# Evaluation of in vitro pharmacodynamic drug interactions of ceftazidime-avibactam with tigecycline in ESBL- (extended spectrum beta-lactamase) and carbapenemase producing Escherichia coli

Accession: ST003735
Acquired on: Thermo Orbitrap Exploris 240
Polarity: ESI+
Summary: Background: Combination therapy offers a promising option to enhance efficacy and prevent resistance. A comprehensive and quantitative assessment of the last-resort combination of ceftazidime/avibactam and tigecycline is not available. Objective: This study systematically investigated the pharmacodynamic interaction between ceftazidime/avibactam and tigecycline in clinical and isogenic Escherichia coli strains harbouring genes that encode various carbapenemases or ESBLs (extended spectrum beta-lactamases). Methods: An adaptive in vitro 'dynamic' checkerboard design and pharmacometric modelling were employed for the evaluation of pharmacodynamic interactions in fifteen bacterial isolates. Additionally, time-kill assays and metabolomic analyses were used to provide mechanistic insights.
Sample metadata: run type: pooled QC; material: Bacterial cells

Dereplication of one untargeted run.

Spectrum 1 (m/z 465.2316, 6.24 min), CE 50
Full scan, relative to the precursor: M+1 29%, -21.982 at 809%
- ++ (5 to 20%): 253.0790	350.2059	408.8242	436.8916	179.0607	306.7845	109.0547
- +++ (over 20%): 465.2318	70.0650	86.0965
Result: Likely formula C20H34N4O7 ([M+Na]+, ion C20H34N4NaO7+). This ion alone may not settle the call. (p = 0.92).
Peak assignments: 70.0650 C4H8N+; 86.0965 C5H12N+; 179.0607 C12H7N2+; 253.0790 C9H14N2NaO5+; 465.2318 C20H34N4NaO7+ precursor

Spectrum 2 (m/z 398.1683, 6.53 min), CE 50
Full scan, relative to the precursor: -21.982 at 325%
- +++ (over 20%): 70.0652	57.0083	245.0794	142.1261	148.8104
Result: Composition C19H25N3NaO5+; not identified further. This ion alone may not settle the call. (p = 0.94).
Peak assignments: 70.0652 C4H8N+; 245.0794 C12H11N3O3+•

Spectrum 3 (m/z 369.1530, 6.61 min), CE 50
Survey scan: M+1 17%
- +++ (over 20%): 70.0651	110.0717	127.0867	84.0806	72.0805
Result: Likely formula C14H26N4O5 ([M+K]+, ion C14H26KN4O5+). This ion alone may not settle the call. (p = 0.92).
Peak assignments: 70.0651 C4H8N+; 72.0805 C4H10N+; 84.0806 C5H10N+; 110.0717 C5H8N3+; 127.0867 C6H11N2O+

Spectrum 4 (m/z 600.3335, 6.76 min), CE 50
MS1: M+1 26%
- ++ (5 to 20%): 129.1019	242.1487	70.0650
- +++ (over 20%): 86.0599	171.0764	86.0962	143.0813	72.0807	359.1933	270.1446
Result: Likely formula C26H45N7O9 ([M+H]+, ion C26H46N7O9+). (p = 0.90).
Peak assignments: 70.0650 C4H8N+; 72.0807 C4H10N+; 86.0599 C4H8NO+; 86.0962 C5H12N+; 129.1019 C6H13N2O+; 143.0813 C6H11N2O2+; 171.0764 C7H11N2O3+; 242.1487 C9H18N6O2+•; 270.1446 C12H20N3O4+

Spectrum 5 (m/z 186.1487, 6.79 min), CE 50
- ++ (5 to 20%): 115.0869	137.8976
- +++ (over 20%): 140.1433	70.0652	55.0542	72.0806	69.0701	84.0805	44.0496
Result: Likely formula C10H19NO2 ([M+H]+, ion C10H20NO2+). Class: Carboxylic acids and derivatives. (p = 0.82).
Peak assignments: 44.0496 C2H6N+ loss of C8H14O2; 55.0542 C4H7+ loss of C6H13NO2; 69.0701 C5H9+ loss of C5H11NO2; 70.0652 C4H8N+ loss of C6H12O2; 72.0806 C4H10N+ loss of C6H10O2; 84.0805 C5H10N+ loss of C5H10O2; 140.1433 C9H18N+ loss of CH2O2

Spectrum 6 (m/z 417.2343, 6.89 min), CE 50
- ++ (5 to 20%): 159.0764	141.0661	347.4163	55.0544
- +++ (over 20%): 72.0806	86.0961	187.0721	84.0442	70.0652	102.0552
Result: Likely formula C18H32N4O7 ([M+H]+, ion C18H33N4O7+). (p = 0.93).
Peak assignments: 55.0544 C4H7+; 70.0652 C4H8N+; 72.0806 C4H10N+; 84.0442 C4H6NO+; 86.0961 C5H12N+; 102.0552 C4H8NO2+; 141.0661 C6H9N2O2+; 159.0764 C6H11N2O3+; 187.0721 C7H11N2O4+

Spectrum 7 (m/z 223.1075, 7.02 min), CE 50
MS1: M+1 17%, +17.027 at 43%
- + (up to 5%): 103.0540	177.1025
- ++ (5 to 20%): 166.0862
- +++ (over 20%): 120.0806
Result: Composition C11H15N2O3+; not identified further. Class: Carboxylic acids and derivatives. (p = 1.00).
Peak assignments: 103.0540 C8H7+ loss of C3H8N2O3; 120.0806 C8H10N+ loss of C3H5NO3; 166.0862 C9H12NO2+ loss of C2H3NO

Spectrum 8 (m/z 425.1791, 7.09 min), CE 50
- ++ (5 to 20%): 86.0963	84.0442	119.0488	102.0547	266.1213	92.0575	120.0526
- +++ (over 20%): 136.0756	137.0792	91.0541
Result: Likely formula C17H30N4O6 ([M+K]+, ion C17H30KN4O6+). This ion alone may not settle the call. (p = 0.90).
Peak assignments: 84.0442 C4H6NO+; 86.0963 C5H12N+; 91.0541 C7H7+; 102.0547 C4H8NO2+; 119.0488 C8H7O+; 136.0756 C8H10NO+

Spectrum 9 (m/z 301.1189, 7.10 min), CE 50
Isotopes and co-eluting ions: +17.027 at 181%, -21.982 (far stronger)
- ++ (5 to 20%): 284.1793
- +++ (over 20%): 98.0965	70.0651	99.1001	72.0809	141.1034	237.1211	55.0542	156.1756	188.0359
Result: Likely formula C11H22N2O4S ([M+Na]+, ion C11H22N2NaO4S+). Class: Carboxylic acids and derivatives. This ion alone may not settle the call. (p = 0.92).
Peak assignments: 55.0542 C4H7+; 70.0651 C4H8N+; 72.0809 C4H10N+; 98.0965 C6H12N+; 188.0359 C5H11NNaO3S+ loss of C6H11NO; 237.1211 C10H18N2NaO3+ loss of CH4OS

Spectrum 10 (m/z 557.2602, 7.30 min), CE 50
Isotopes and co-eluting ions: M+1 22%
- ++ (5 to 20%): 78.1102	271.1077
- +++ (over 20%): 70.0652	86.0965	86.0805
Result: Likely formula C14H18N2O4 ([2M+H]+, ion C28H37N4O8+). This ion alone may not settle the call. (p = 0.90).
Peak assignments: 70.0652 C4H8N+; 86.0965 C5H12N+; 271.1077 C15H15N2O3+

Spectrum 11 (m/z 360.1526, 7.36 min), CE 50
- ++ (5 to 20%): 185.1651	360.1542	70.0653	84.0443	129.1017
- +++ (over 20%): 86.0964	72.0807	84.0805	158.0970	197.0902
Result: Likely formula C16H23N3O5 ([M+Na]+, ion C16H23N3NaO5+). This ion alone may not settle the call. (p = 0.93).
Peak assignments: 70.0653 C4H8N+; 72.0807 C4H10N+; 84.0443 C4H6NO+; 84.0805 C5H10N+; 86.0964 C5H12N+; 129.1017 C6H13N2O+; 158.0970 C11H12N+; 185.1651 C10H21N2O+ loss of C6H2NNaO4; 197.0902 C7H14N2NaO3+ loss of C9H9NO2; 360.1542 C16H23N3NaO5+ precursor

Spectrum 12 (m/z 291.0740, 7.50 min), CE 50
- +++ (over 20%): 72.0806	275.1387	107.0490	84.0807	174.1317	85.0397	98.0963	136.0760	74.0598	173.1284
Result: Ser-phe, NC(CO)C(=O)NC(Cc1ccccc1)C(=O)O or a close isomer (C12H16N2O4, [M+K]+). Class: Carboxylic acids and derivatives. This ion alone may not settle the call. (p = 0.93).
Peak assignments: 72.0806 C4H10N+; 74.0598 C3H8NO+; 84.0807 C5H10N+; 85.0397 C3H5N2O+; 98.0963 C6H12N+ loss of C6H4KNO4; 107.0490 C7H7O+ loss of C5H9KN2O3; 136.0760 C8H10NO+ loss of C4H6KNO3

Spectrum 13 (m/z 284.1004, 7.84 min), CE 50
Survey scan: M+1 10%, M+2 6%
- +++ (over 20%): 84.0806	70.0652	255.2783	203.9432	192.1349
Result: Composition C10H19KN3O4+; not identified further. This ion alone may not settle the call. (p = 0.95).
Peak assignments: 70.0652 C4H8N+; 84.0806 C5H10N+; 192.1349 C7H18N3O3+ loss of C3HKO

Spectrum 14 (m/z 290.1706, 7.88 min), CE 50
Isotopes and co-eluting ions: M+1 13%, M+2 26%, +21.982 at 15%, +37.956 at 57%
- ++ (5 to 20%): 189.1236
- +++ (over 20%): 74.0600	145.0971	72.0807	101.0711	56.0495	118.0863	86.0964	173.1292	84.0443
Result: Likely formula C12H23N3O5 ([M+H]+, ion C12H24N3O5+). Class: Carboxylic acids and derivatives. (p = 0.99).
Peak assignments: 56.0495 C3H6N+; 72.0807 C4H10N+; 74.0600 C3H8NO+; 84.0443 C4H6NO+; 86.0964 C5H12N+; 101.0711 C4H9N2O+ loss of C8H15NO4; 118.0863 C5H12NO2+ loss of C7H12N2O3; 145.0971 C6H13N2O2+ loss of C6H11NO3; 173.1292 C8H17N2O2+ loss of C4H7NO3; 189.1236 C8H17N2O3+ loss of C4H7NO2
Candidates for C12H23N3O5 [M+H]+, with the chance of each: Thr-Ala-Val, CC(NC(=O)C(N)C(C)O)C(=O)NC(C(=O)O)C(C)C (0.45); Ala-Thr-Val, CC(N)C(=O)NC(C(=O)NC(C(=O)O)C(C)C)C(C)O (0.06); Thr-Val-Ala, CC(NC(=O)C(NC(=O)C(N)C(C)O)C(C)C)C(=O)O (0.04); not listed (0.45)

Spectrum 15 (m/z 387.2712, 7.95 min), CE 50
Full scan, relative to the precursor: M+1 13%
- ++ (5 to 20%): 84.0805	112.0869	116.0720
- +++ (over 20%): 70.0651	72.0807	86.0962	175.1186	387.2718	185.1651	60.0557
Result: Composition C17H35N6O4+; not identified further. Class: Polypeptides. (p = 1.00).
Peak assignments: 70.0651 C4H8N+; 72.0807 C4H10N+; 84.0805 C5H10N+; 86.0962 C5H12N+; 112.0869 C5H10N3+; 175.1186 C6H15N4O2+; 185.1651 C10H21N2O+; 387.2718 C17H35N6O4+ precursor

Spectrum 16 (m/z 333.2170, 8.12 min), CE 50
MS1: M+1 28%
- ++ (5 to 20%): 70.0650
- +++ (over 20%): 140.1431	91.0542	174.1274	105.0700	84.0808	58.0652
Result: Likely formula C19H28N2O3 ([M+H]+, ion C19H29N2O3+). Class: Carboxylic acids and derivatives. (p = 0.78).
Peak assignments: 58.0652 C3H8N+; 70.0650 C4H8N+; 84.0808 C5H10N+; 91.0542 C7H7+; 105.0700 C8H9+; 140.1431 C9H18N+ loss of C10H11NO3; 174.1274 C12H16N+ loss of C7H13NO3
Candidates for C19H28N2O3 [M+H]+, with the chance of each: CCCCCN1CCCC1C(=O)NC(Cc1ccccc1)C(=O)O (0.10); not listed (0.90)

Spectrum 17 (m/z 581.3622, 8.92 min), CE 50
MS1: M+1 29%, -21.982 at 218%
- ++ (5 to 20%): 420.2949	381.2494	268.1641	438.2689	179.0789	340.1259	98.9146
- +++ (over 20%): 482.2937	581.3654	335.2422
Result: Likely formula C26H50N6O7 ([M+Na]+, ion C26H50N6NaO7+). Class: Carboxylic acids and derivatives. This ion alone may not settle the call. (p = 0.93).
Peak assignments: 179.0789 C7H12N2NaO2+; 381.2494 C19H33N4O4+; 438.2689 C19H37N5NaO5+ loss of C7H13NO2; 482.2937 C21H41N5NaO6+ loss of C5H9NO; 581.3654 C26H50N6NaO7+ precursor

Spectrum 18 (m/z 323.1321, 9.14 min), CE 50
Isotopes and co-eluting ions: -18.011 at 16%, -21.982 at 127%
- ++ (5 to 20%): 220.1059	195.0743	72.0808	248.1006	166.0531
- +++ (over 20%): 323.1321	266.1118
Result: Likely formula C12H20N4O5 ([M+Na]+, ion C12H20N4NaO5+). Class: Polypeptides. This ion alone may not settle the call. (p = 0.93).
Peak assignments: 72.0808 C4H10N+; 166.0531 C11H6N2+•; 195.0743 C7H12N2NaO3+ loss of C5H8N2O2; 220.1059 C9H15N3NaO2+ loss of C3H5NO3; 248.1006 C10H15N3NaO3+ loss of C2H5NO2; 266.1118 C10H17N3NaO4+ loss of C2H3NO; 323.1321 C12H20N4NaO5+ precursor

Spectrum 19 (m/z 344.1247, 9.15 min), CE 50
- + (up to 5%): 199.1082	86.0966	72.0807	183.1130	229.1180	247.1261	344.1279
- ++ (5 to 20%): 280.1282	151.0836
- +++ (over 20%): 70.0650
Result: Likely formula C12H23N3O5S ([M+Na]+, ion C12H23N3NaO5S+). This ion alone may not settle the call. (p = 0.92).
Peak assignments: 70.0650 C4H8N+; 151.0836 C6H12N2NaO+ loss of C6H11NO4S; 199.1082 C9H15N2O3+ loss of C3H8NNaO2S; 344.1279 C12H23N3NaO5S+ precursor

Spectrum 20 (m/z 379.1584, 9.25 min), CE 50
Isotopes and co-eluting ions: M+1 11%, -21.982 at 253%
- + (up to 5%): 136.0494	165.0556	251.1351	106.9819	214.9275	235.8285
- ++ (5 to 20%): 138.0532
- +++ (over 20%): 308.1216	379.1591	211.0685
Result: Likely formula C15H24N4O6 ([M+Na]+, ion C15H24N4NaO6+). This ion alone may not settle the call. (p = 0.93).
Peak assignments: 138.0532 C5H9NNaO2+; 211.0685 C7H12N2NaO4+ loss of C8H12N2O2; 251.1351 C8H19N4O5+ loss of C7H5NaO; 308.1216 C12H19N3NaO5+ loss of C3H5NO; 379.1591 C15H24N4NaO6+ precursor

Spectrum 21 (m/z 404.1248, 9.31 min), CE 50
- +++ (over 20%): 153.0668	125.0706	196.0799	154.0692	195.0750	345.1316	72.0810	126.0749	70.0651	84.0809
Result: Likely formula C14H27N3O6S ([M+K]+, ion C14H27KN3O6S+). This ion alone may not settle the call. (p = 0.92).
Peak assignments: 70.0651 C4H8N+; 72.0810 C4H10N+; 84.0809 C5H10N+; 125.0706 C6H9N2O+; 153.0668 C7H14KO+

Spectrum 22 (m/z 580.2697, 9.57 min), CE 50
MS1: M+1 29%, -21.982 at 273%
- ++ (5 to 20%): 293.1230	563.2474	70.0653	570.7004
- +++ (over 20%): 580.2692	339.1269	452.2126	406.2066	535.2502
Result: Likely formula C23H39N7O9 ([M+Na]+, ion C23H39N7NaO9+). This ion alone may not settle the call. (p = 0.92).
Peak assignments: 70.0653 C4H8N+; 293.1230 C12H21O8+; 339.1269 C12H20N4NaO6+; 580.2692 C23H39N7NaO9+ precursor

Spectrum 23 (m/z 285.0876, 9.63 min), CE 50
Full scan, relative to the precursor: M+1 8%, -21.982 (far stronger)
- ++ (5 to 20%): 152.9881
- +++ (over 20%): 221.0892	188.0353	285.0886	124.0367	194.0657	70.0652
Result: Likely formula C10H18N2O4S ([M+Na]+, ion C10H18N2NaO4S+). Class: Carboxylic acids and derivatives. This ion alone may not settle the call. (p = 0.93).
Peak assignments: 70.0652 C4H8N+; 124.0367 C4H7NNaO2+ loss of C6H11NO2S; 188.0353 C5H11NNaO3S+ loss of C5H7NO; 221.0892 C9H14N2NaO3+ loss of CH4OS; 285.0886 C10H18N2NaO4S+ precursor

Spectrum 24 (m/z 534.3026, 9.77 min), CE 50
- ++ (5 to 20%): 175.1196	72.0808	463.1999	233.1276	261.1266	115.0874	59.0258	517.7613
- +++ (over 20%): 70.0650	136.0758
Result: Likely formula C25H39N7O6 ([M+H]+, ion C25H40N7O6+). (p = 0.96).
Peak assignments: 70.0650 C4H8N+; 72.0808 C4H10N+; 115.0874 C5H11N2O+; 136.0758 C8H10NO+; 175.1196 C6H15N4O2+; 233.1276 C13H17N2O2+; 261.1266 C19H17O+
Candidates for C25H39N7O6 [M+H]+, with the chance of each: CC(C)C(NC(=O)C(Cc1ccc(O)cc1)NC(=O)C1CCCN1)C(=O)NC(CCCNC(=N)N)C(=O)O (in silico) (0.06); CC(C)C(NC(=O)C(CCCN=C(N)N)NC(=O)C1CCCN1C(=O)C(N)Cc1ccc(O)cc1)C(=O)O (0.04); not listed (0.90)

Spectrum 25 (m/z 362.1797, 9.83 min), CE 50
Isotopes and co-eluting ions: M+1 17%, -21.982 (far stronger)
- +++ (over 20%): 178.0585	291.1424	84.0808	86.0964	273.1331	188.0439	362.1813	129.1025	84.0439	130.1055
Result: Likely formula C15H25N5O4 ([M+Na]+, ion C15H25N5NaO4+). Class: Polypeptides. This ion alone may not settle the call. (p = 0.93).
Peak assignments: 84.0439 C4H6NO+; 84.0808 C5H10N+; 86.0964 C5H12N+; 129.1025 C6H13N2O+; 178.0585 C6H9N3NaO2+ loss of C9H16N2O2; 188.0439 C9H9NaO3+•; 291.1424 C12H20N4NaO3+ loss of C3H5NO; 362.1813 C15H25N5NaO4+ precursor

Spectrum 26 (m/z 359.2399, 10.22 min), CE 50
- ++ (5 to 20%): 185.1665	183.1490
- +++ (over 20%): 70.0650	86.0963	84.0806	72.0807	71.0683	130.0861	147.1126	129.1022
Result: Likely formula C15H30N6O4 ([M+H]+, ion C15H31N6O4+). (p = 0.91).
Peak assignments: 70.0650 C4H8N+; 72.0807 C4H10N+; 84.0806 C5H10N+; 86.0963 C5H12N+; 129.1022 C6H13N2O+; 130.0861 C6H12NO2+; 147.1126 C6H15N2O2+; 183.1490 C10H19N2O+ loss of C5H12N4O3
Candidates for C15H30N6O4 [M+H]+, with the chance of each: Arg-Leu-Ala, CC(C)CC(NC(=O)C(N)CCCN=C(N)N)C(=O)NC(C)C(=O)O (0.16); Arg-Ile-Ala, CCC(C)C(NC(=O)C(N)CCCN=C(N)N)C(=O)NC(C)C(=O)O (0.09); not listed (0.75)

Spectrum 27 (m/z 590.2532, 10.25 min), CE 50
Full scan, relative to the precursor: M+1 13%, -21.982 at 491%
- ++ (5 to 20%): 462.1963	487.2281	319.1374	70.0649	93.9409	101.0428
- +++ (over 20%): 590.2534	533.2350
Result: Likely formula C24H37N7O9 ([M+Na]+, ion C24H37N7NaO9+). Class: Polypeptides. (p = 0.91).
Peak assignments: 70.0649 C4H8N+; 319.1374 C13H20N4NaO4+; 462.1963 C19H29N5NaO7+ loss of C5H8N2O2; 533.2350 C24H33N6O8+ loss of H4NNaO; 590.2534 C24H37N7NaO9+ precursor

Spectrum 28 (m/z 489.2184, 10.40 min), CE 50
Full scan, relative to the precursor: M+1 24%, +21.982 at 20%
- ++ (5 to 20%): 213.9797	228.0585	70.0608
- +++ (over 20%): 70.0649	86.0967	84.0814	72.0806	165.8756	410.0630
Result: Likely formula C10H16N2O5 ([2M+H]+, ion C20H33N4O10+). Class: Carboxylic acids and derivatives. This ion alone may not settle the call. (p = 0.91).
Peak assignments: 70.0649 C4H8N+; 72.0806 C4H10N+; 84.0814 C5H10N+; 86.0967 C5H12N+

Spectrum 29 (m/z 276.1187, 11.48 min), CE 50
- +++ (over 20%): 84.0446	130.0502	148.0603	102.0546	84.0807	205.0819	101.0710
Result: Composition C10H18N3O6+; not identified further. Class: Carboxylic acids and derivatives. (p = 1.00).
Peak assignments: 84.0446 C4H6NO+ loss of C6H12N2O5; 84.0807 C5H10N+ loss of C5H8N2O6; 101.0710 C4H9N2O+ loss of C6H9NO5; 102.0546 C4H8NO2+ loss of C6H10N2O4; 130.0502 C5H8NO3+ loss of C5H10N2O3; 148.0603 C5H10NO4+ loss of C5H8N2O2; 205.0819 C7H13N2O5+ loss of C3H5NO

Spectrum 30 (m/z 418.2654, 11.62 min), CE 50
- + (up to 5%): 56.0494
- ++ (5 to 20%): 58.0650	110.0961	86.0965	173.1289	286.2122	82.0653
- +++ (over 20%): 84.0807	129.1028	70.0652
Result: Likely formula C18H35N5O6 ([M+H]+, ion C18H36N5O6+). Class: Polypeptides. (p = 0.92).
Peak assignments: 56.0494 C3H6N+; 58.0650 C3H8N+; 70.0652 C4H8N+; 82.0653 C5H8N+; 84.0807 C5H10N+; 86.0965 C5H12N+; 110.0961 C7H12N+; 129.1028 C6H13N2O+; 173.1289 C8H17N2O2+; 286.2122 C14H28N3O3+ loss of C4H8N2O3
Candidates for C18H35N5O6 [M+H]+, with the chance of each: CC(C)CC(NC(=O)C(NC(=O)CNC(=O)C(N)CCCCN)C(C)O)C(=O)O (in silico) (0.07); CCC(C)C(NC(=O)C(NC(=O)CNC(=O)C(N)CCCCN)C(C)O)C(=O)O (in silico) (0.03); not listed (0.90)

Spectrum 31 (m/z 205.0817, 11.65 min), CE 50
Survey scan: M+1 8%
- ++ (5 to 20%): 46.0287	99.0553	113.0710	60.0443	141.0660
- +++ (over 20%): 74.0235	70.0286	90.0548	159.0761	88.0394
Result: Likely formula C7H12N2O5 ([M+H]+, ion C7H13N2O5+). (p = 0.99).
Peak assignments: 46.0287 CH4NO+ loss of C6H9NO4; 60.0443 C2H6NO+ loss of C5H7NO4; 70.0286 C3H4NO+ loss of C4H9NO4; 74.0235 C2H4NO2+ loss of C5H9NO3; 88.0394 C3H6NO2+ loss of C4H7NO3; 90.0548 C3H8NO2+ loss of C4H5NO3; 99.0553 C4H7N2O+ loss of C3H6O4; 113.0710 C5H9N2O+ loss of C2H4O4; 141.0660 C6H9N2O2+ loss of CH2O2 + H2O; 159.0761 C6H11N2O3+ loss of CH2O2
Candidates for C7H12N2O5 [M+H]+, with the chance of each: beta-aspartyl-alanine, CC(NC(=O)CC(N)C(=O)O)C(=O)O (0.38); aspartylalanine, CC(NC(=O)C(N)CC(=O)O)C(=O)O (0.14); Ala-asp, CC(N)C(=O)NC(CC(=O)O)C(=O)O (0.03); not listed (0.45)

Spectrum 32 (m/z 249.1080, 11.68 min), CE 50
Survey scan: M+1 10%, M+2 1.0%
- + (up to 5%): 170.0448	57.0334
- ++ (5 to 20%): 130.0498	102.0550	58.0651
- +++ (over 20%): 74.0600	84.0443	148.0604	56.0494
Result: Composition C9H17N2O6+; not identified further. Class: Carboxylic acids and derivatives. (p = 1.00).
Peak assignments: 56.0494 C3H6N+ loss of C6H11NO6; 58.0651 C3H8N+ loss of C6H9NO6; 74.0600 C3H8NO+ loss of C6H9NO5; 84.0443 C4H6NO+ loss of C5H11NO5; 102.0550 C4H8NO2+ loss of C5H9NO4; 130.0498 C5H8NO3+ loss of C4H9NO3; 148.0604 C5H10NO4+ loss of C4H7NO2; 170.0448 C7H8NO4+ loss of C2H9NO2

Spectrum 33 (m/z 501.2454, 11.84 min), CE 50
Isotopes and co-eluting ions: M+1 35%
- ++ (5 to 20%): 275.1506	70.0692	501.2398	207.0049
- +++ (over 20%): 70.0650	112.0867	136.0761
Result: Likely formula C24H32N6O6 ([M+H]+, ion C24H33N6O6+). Class: Polypeptides. (p = 0.98).
Peak assignments: 70.0650 C4H8N+; 112.0867 C5H10N3+; 136.0761 C8H10NO+; 275.1506 C14H19N4O2+; 501.2398 C24H33N6O6+ precursor
Candidates for C24H32N6O6 [M+H]+, with the chance of each: Arg-Tyr-Tyr, NC(N)=NCCCC(N)C(=O)NC(Cc1ccc(O)cc1)C(=O)NC(Cc1ccc(O)cc1)C(=O)O (0.49); not listed (0.51)

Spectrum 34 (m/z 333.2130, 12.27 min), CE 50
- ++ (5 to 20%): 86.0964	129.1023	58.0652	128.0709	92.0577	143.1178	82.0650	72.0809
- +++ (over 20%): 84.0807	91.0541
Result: Composition C14H29N4O5+; not identified further. This ion alone may not settle the call. (p = 0.92).
Peak assignments: 58.0652 C3H8N+; 72.0809 C4H10N+; 82.0650 C5H8N+; 84.0807 C5H10N+; 86.0964 C5H12N+; 91.0541 C7H7+; 128.0709 C6H10NO2+; 129.1023 C6H13N2O+; 143.1178 C7H15N2O+ loss of C7H14N2O4

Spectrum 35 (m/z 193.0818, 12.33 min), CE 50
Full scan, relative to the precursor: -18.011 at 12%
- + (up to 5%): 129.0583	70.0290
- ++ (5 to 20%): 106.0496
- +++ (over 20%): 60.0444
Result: Likely formula C6H12N2O5 ([M+H]+, ion C6H13N2O5+). Class: Carboxylic acids and derivatives. (p = 0.99).
Peak assignments: 60.0444 C2H6NO+ loss of C4H7NO4; 106.0496 C3H8NO3+ loss of C3H5NO2
Candidates for C6H12N2O5 [M+H]+, with the chance of each: H-ser-ser-oh, NC(CO)C(=O)NC(CO)C(=O)O (0.45); not listed (0.55)

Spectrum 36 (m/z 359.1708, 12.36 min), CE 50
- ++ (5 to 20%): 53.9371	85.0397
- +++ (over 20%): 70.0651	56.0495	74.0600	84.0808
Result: Tentative composition C18H23N4O4+. (p = 0.65).
Peak assignments: 56.0495 C3H6N+; 70.0651 C4H8N+; 74.0600 C3H8NO+; 84.0808 C5H10N+; 85.0397 C3H5N2O+

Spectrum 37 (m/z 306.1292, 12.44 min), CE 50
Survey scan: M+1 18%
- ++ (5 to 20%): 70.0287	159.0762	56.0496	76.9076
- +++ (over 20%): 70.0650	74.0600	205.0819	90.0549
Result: Likely formula C11H19N3O7 ([M+H]+, ion C11H20N3O7+). (p = 0.99).
Peak assignments: 56.0496 C3H6N+; 70.0287 C3H4NO+; 70.0650 C4H8N+; 74.0600 C3H8NO+; 90.0549 C3H8NO2+; 159.0762 C6H11N2O3+ loss of C5H9NO4; 205.0819 C7H13N2O5+ loss of C4H7NO2

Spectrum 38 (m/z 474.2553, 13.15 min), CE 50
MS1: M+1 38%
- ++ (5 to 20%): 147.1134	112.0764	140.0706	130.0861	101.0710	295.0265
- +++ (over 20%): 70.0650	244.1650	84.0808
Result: Likely formula C20H35N5O8 ([M+H]+, ion C20H36N5O8+). Class: Polypeptides. (p = 0.98).
Peak assignments: 70.0650 C4H8N+; 84.0808 C5H10N+; 101.0710 C4H9N2O+; 112.0764 C6H10NO+; 130.0861 C6H12NO2+; 140.0706 C7H10NO2+; 147.1134 C6H15N2O2+; 244.1650 C11H22N3O3+
Candidates for C20H35N5O8 [M+H]+, with the chance of each: CC(O)C(N)C(=O)NC(CCC(=O)O)C(=O)N1CCCC1C(=O)NC(CCCCN)C(=O)O (in silico) (0.13); CC(O)C(NC(=O)C(N)CCC(=O)O)C(=O)N1CCCC1C(=O)NC(CCCCN)C(=O)O (in silico) (0.04); not listed (0.83)
